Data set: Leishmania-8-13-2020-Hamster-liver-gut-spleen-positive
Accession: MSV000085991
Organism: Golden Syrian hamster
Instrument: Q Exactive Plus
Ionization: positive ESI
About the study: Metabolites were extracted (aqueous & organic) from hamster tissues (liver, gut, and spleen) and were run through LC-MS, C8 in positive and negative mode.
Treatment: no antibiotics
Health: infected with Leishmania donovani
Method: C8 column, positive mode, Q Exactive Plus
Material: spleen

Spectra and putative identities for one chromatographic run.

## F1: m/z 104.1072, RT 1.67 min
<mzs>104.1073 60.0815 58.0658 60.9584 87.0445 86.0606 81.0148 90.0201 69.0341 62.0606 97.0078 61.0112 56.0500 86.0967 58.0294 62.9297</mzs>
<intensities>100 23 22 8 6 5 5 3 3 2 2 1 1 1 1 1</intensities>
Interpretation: Composition C5H14NO+; not identified further. Likely class: Organonitrogen compounds.
Peaks: 104.1073 = C5H14NO+ (precursor); 62.0606 = C2H8NO+; 60.0815 = C3H10N+; 58.0658 = C3H8N+; 56.0500 = C3H6N+

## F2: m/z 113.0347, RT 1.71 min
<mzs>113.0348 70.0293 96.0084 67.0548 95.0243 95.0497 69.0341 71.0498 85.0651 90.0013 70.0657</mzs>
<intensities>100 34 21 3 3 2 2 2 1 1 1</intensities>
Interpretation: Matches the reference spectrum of Uracil. Formula C4H4N2O2, ion [M+H]+, structure O=c1cc[nH]c(=O)[nH]1. Compound class: Organoheterocyclic compounds / Diazines.
Peaks: 113.0348 = C4H5N2O2+ (precursor); 96.0084 = C4H2NO2+; 95.0243 = C4H3N2O+; 70.0293 = C3H4NO+

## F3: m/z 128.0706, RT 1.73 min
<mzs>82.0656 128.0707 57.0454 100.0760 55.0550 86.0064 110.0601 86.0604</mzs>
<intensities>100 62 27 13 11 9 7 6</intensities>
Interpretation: Composition C6H10NO2+; not identified further.
Peaks: 128.0707 = C6H10NO2+ (precursor); 110.0601 = C6H8NO+; 100.0760 = C5H10NO+; 86.0604 = C4H8NO+; 82.0656 = C5H8N+; 55.0550 = C4H7+

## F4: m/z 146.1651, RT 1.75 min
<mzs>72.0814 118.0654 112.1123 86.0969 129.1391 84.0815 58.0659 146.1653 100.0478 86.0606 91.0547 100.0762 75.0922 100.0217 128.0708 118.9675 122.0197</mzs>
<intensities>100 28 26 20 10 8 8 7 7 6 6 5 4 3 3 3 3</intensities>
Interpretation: Best structure, with high confidence: spermidine, NCCCCNCCCN (C7H19N3, [M+H]+). Likely class: Organonitrogen compounds.
Ranked candidates for C7H19N3 [M+H]+: spermidine, NCCCCNCCCN: 0.96; something else: 0.04
Peaks: 146.1653 = C7H20N3+ (precursor); 129.1391 = C7H17N2+; 86.0969 = C5H12N+; 75.0922 = C3H11N2+; 72.0814 = C4H10N+; 58.0659 = C3H8N+

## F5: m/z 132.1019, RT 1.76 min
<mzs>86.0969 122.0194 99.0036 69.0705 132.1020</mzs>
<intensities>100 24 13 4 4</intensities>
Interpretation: C6H14NO2+; most likely C6H13NO2 as [M+H]+. No structure assigned. Likely class: Carboxylic acids and derivatives.
Ranked candidates for C6H13NO2 [M+H]+: Leucine, CC(C)CC(N)C(=O)O: 0.15; Isoleucine, CCC(C)C(N)C(=O)O: 0.13; Norleucine, CCCCC(N)C(=O)O: 0.03; something else: 0.69
Peaks: 132.1020 = C6H14NO2+ (precursor); 86.0969 = C5H12N+

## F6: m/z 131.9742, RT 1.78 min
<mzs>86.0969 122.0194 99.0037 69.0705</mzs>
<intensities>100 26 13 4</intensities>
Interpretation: No confident match or formula.

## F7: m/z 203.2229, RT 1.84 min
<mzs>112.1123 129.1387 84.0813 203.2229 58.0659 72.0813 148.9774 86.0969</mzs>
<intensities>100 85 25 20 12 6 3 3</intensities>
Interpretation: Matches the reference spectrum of Spermine. Formula C10H26N4, ion [M+H]+, structure NCCCNCCCCNCCCN.
Peaks: 203.2229 = C10H27N4+ (precursor); 129.1387 = C7H17N2+; 84.0813 = C5H10N+; 72.0813 = C4H10N+; 58.0659 = C3H8N+

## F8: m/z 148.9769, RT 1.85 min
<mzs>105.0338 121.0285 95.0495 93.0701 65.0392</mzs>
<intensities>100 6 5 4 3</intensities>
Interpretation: No confident match or formula.

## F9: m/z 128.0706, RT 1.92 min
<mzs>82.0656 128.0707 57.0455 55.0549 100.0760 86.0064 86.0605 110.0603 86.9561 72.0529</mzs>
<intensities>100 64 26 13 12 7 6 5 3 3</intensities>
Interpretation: Composition C6H10NO2+; not identified further.
Peaks: 128.0707 = C6H10NO2+ (precursor); 110.0603 = C6H8NO+; 100.0760 = C5H10NO+; 86.0605 = C4H8NO+; 82.0656 = C5H8N+; 55.0549 = C4H7+

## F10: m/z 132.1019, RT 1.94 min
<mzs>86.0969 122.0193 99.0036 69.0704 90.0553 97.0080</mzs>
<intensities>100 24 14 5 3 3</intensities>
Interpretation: C6H14NO2+; most likely C6H13NO2 as [M+H]+. No structure assigned. Likely class: Carboxylic acids and derivatives.
Ranked candidates for C6H13NO2 [M+H]+: Leucine, CC(C)CC(N)C(=O)O: 0.15; Isoleucine, CCC(C)C(N)C(=O)O: 0.13; Norleucine, CCCCC(N)C(=O)O: 0.03; something else: 0.69
Peaks: 86.0969 = C5H12N+; 69.0704 = C5H9+

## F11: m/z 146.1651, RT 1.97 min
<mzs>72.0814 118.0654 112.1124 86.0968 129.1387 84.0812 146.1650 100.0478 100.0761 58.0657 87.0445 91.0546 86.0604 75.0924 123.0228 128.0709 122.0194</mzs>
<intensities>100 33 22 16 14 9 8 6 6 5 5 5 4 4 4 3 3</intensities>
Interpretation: Best structure, with high confidence: spermidine, NCCCCNCCCN (C7H19N3, [M+H]+).
Ranked candidates for C7H19N3 [M+H]+: spermidine, NCCCCNCCCN: 0.96; something else: 0.04
Peaks: 146.1650 = C7H20N3+ (precursor); 129.1387 = C7H17N2+; 86.0968 = C5H12N+; 72.0814 = C4H10N+; 58.0657 = C3H8N+

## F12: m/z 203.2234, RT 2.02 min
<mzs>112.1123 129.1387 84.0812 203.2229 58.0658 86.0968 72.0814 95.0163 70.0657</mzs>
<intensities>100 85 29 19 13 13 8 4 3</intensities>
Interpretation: Putatively Spermine (C10H26N4, [M+H]+): NCCCNCCCCNCCCN.
Peaks: 203.2229 = C10H27N4+ (precursor); 129.1387 = C7H17N2+; 84.0812 = C5H10N+; 72.0814 = C4H10N+; 70.0657 = C4H8N+; 58.0658 = C3H8N+

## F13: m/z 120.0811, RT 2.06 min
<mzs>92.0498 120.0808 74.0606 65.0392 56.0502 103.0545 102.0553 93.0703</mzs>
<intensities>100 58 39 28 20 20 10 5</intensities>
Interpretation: Composition C8H10N+; not identified further.
Peaks: 120.0808 = C8H10N+ (precursor); 103.0545 = C8H7+; 93.0703 = C7H9+; 92.0498 = C6H6N+; 65.0392 = C5H5+; 56.0502 = C3H6N+

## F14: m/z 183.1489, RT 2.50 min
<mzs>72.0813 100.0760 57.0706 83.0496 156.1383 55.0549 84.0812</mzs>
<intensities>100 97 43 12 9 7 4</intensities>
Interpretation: Composition C10H19N2O+; not identified further.
Peaks: 156.1383 = C9H18NO+; 100.0760 = C5H10NO+; 83.0496 = C5H7O+; 72.0813 = C4H10N+; 57.0706 = C4H9+; 55.0549 = C4H7+

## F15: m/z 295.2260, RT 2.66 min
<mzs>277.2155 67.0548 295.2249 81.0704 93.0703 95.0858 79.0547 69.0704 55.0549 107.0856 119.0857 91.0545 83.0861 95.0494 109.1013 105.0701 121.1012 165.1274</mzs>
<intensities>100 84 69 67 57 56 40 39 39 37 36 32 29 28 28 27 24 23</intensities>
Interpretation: FA 18:3;O, C18H30O3, [M+H]+ (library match). The places of the oxygens and of any double bond are not determined.
Peaks: 295.2249 = C18H31O3+ (precursor); 277.2155 = C18H29O2+; 165.1274 = C11H17O+; 121.1012 = C9H13+; 119.0857 = C9H11+; 109.1013 = C8H13+; 107.0856 = C8H11+; 105.0701 = C8H9+; 95.0858 = C7H11+; 95.0494 = C6H7O+; 93.0703 = C7H9+; 91.0545 = C7H7+; 83.0861 = C6H11+; 81.0704 = C6H9+; 79.0547 = C6H7+; 69.0704 = C5H9+; 67.0548 = C5H7+; 55.0549 = C4H7+

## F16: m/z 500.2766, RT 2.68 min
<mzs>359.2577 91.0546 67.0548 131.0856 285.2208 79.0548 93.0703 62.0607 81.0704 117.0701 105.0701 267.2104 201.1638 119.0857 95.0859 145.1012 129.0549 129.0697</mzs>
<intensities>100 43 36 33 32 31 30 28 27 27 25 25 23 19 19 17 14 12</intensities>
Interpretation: lysophosphatidylethanolamine; LPE 20:5; C25H42NO7P; [M+H]+. The chain is known only by its carbons and double bonds.
Peaks: 359.2577 = C23H35O3+; 285.2208 = C20H29O+; 201.1638 = C15H21+; 145.1012 = C11H13+; 131.0856 = C10H11+; 129.0697 = C10H9+; 129.0549 = C6H9O3+; 119.0857 = C9H11+; 117.0701 = C9H9+; 105.0701 = C8H9+; 95.0859 = C7H11+; 93.0703 = C7H9+; 91.0546 = C7H7+; 81.0704 = C6H9+; 79.0548 = C6H7+; 67.0548 = C5H7+; 62.0607 = C2H8NO+

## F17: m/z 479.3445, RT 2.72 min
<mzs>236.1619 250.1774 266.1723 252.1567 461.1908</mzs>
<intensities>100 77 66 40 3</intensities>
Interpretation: Not annotated.

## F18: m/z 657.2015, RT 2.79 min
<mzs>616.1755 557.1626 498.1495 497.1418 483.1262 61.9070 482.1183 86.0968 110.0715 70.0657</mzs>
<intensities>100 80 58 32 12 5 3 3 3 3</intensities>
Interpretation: Precursor ion composition C23H38N4O16P+; no structure assigned.
Peaks: 616.1755 = C21H35N3O16P+; 498.1495 = C17H29N3O12P+

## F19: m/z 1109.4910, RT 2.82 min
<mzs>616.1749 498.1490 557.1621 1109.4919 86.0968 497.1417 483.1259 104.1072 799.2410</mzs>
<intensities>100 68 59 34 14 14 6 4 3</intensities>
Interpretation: No confident match or formula.

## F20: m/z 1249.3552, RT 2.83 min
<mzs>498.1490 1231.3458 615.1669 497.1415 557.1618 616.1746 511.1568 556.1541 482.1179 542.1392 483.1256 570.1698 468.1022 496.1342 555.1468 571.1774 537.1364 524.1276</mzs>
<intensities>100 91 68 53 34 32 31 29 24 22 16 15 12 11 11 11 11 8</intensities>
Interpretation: Not annotated.

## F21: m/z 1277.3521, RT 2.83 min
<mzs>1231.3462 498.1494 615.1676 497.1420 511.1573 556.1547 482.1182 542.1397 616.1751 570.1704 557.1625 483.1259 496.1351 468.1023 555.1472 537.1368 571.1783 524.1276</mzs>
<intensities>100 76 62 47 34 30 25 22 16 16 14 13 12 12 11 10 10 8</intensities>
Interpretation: No confident match or formula.

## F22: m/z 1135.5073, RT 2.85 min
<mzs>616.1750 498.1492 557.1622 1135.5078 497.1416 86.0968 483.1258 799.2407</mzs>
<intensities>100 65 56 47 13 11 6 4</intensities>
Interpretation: Unknown.

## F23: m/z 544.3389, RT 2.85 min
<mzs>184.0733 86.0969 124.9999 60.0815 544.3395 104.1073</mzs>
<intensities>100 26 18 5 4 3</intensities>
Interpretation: Composition C26H52NNaO7P+; not identified further. Likely class: Glycerophospholipids. This ion alone may not settle the call.
Peaks: 544.3395 = C26H52NNaO7P+ (precursor); 86.0969 = C5H12N+; 60.0815 = C3H10N+

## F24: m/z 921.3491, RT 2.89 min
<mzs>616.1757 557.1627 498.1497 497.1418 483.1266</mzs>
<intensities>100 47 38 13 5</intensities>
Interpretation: Unassigned.

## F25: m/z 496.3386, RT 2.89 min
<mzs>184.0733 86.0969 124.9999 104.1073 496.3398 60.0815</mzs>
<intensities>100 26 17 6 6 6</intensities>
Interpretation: Fragments are those of a lysophosphatidylcholine. Mass fits LPC 16:0, C24H50NO7P, as [M+H]+.
Peaks: 496.3398 = C24H51NO7P+ (precursor); 184.0733 = C5H15NO4P+; 124.9999 = C2H6O4P+; 104.1073 = C5H14NO+; 86.0969 = C5H12N+; 60.0815 = C3H10N+

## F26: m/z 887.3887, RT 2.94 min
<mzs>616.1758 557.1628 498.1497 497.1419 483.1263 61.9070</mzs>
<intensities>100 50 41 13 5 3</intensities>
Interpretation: No annotation.

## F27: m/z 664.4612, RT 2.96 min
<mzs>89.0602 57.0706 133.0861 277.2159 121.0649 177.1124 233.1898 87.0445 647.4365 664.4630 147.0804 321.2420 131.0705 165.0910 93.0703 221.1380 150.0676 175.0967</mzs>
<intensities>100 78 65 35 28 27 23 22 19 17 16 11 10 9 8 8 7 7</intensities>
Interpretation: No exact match. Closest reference: Nonoxynol-9, CCCCCCCCCc1ccc(OCCOCCOCCOCCOCCOCCOCCOCCOCCO)cc1 ([M+NH4]+ 634.4525), shifted by +30.0106 (+CH2O). Formula C34H62O11, [M+NH4]+. The scaffold is a hypothesis.
Peaks: 664.4630 = C34H66NO11+ (precursor); 647.4365 = C34H63O11+; 321.2420 = C20H33O3+; 277.2159 = C18H29O2+; 221.1380 = C10H21O5+; 177.1124 = C8H17O4+; 175.0967 = C8H15O4+; 165.0910 = C10H13O2+; 147.0804 = C10H11O+; 133.0861 = C6H13O3+; 131.0705 = C6H11O3+; 121.0649 = C8H9O+; 93.0703 = C7H9+; 89.0602 = C4H9O2+; 87.0445 = C4H7O2+; 57.0706 = C4H9+

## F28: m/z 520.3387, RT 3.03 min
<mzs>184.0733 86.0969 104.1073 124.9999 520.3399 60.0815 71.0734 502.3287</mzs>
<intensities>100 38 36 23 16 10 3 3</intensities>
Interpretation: Lipid: LPC 18:2 (C26H50NO7P, [M+H]+).
Peaks: 520.3399 = C26H51NO7P+ (precursor); 184.0733 = C5H15NO4P+; 124.9999 = C2H6O4P+; 104.1073 = C5H14NO+; 86.0969 = C5H12N+; 60.0815 = C3H10N+

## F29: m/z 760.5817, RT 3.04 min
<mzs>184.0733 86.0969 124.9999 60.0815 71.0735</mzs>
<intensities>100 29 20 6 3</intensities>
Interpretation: Level 3: PC 34:1 | C42H82NO8P | [M+H]+.
Peaks: 184.0733 = C5H15NO4P+; 124.9999 = C2H6O4P+; 86.0969 = C5H12N+; 60.0815 = C3H10N+
